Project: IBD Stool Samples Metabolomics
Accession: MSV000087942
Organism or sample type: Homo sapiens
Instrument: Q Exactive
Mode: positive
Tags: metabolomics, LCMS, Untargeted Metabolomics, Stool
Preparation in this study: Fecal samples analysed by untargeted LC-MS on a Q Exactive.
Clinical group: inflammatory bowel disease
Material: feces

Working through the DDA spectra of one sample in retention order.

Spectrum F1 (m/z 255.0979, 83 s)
70.065:93 [C4H8N+]
72.081:104 [C4H10N+]
84.081:105 [C5H10N+]
86.097:97 [C5H12N+]
112.076:73 [C6H10NO+]
129.103:45
149.071:660 [C8H9N2O+]
151.087:52 [C8H11N2O+]
152.071:50 [C8H10NO2+]
163.087:72 [C9H11N2O+]
177.066:1000 [C9H9N2O2+]
178.069:81
179.082:59 [C9H11N2O2+]
180.066:182 [C9H10NO3+]
191.082:121 [C10H11N2O2+]
198.076:61 [C9H12NO4+]
210.076:52 [C10H12NO4+]
237.087:53 [C11H13N2O4+]
ID: Ion formula C11H15N2O5+; adduct and structure open. (p = 0.99)

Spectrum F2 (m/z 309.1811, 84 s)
57.070:54 [C4H9+]
70.066:127 [C4H8N+]
72.081:127 [C4H10N+]
84.044:66 [C4H6NO+]
84.081:427 [C5H10N+]
85.065:63 [C5H9O+]
86.097:341 [C5H12N+]
96.044:142 [C5H6NO+]
120.081:57 [C8H10N+]
129.103:59 [C6H13N2O+]
130.087:375 [C6H12NO2+]
136.076:49 [C8H10NO+]
180.030:57 [C8H6NO4+]
225.123:59 [C11H17N2O3+]
275.091:119
291.134:54
292.117:50
309.181:1000 [C16H25N2O4+ precursor]
ID: Tentative composition C16H25N2O4+. (p = 0.85)

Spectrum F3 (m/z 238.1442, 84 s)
70.065:65 [C4H8N+]
72.081:57 [C4H10N+]
73.011:60
84.081:79 [C5H10N+]
86.097:127 [C5H12N+]
89.060:113
101.042:114
120.081:1000 [C8H10N+]
121.084:146
133.086:66
149.071:110
174.128:210 [C12H16N+]
192.103:58 [C11H14NO2+]
192.139:261 [C12H18NO+]
220.097:64
220.133:63 [C13H18NO2+]
222.076:62
238.144:361 [C13H20NO3+ precursor]
ID: Ion formula C13H20NO3+; adduct and structure open. (p = 0.98)

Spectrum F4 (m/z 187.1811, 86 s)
55.935:79
72.081:429 [C4H10N+]
81.070:156 [C6H9+]
84.081:49
86.097:183
99.081:51 [C6H11O+]
119.976:31
128.107:58 [C7H14NO+]
128.951:51
129.102:59
142.032:34
144.081:37
146.060:132
163.940:61
170.154:1000 [C10H20NO+]
171.157:114
181.951:34
187.181:369 [C10H23N2O+ precursor]
ID: Level 3: C10H22N2O | [M+H]+ | putrescine-C6:0 or isomer | CCCCCC(=O)NCCCCN

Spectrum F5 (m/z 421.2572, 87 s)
60.056:236
70.066:1000 [C4H8N+]
72.081:423 [C4H10N+]
84.045:169 [C4H6NO+]
84.081:389 [C5H10N+]
86.097:267 [C5H12N+]
112.087:183 [C5H10N3+]
120.081:448 [C8H10N+]
129.066:164 [C5H9N2O2+]
129.103:224 [C6H13N2O+]
157.109:269 [C6H13N4O+]
159.092:185 [C10H11N2+]
169.134:244 [C9H17N2O+]
211.156:468 [C10H19N4O+]
228.182:173 [C10H22N5O+]
257.161:153 [C11H21N4O3+]
274.188:378 [C11H24N5O3+]
421.257:815 [C20H33N6O4+ precursor]
ID: C20H33N6O4+; most likely C20H32N6O4 as [M+H]+. No structure assigned. Likely class: Polypeptides. (p = 0.96).
Possible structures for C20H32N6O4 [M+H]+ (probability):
Arg-Val-Phe, CC(C)C(NC(=O)C(N)CCCN=C(N)N)C(=O)NC(Cc1ccccc1)C(=O)O (0.49)
none of these (0.51)
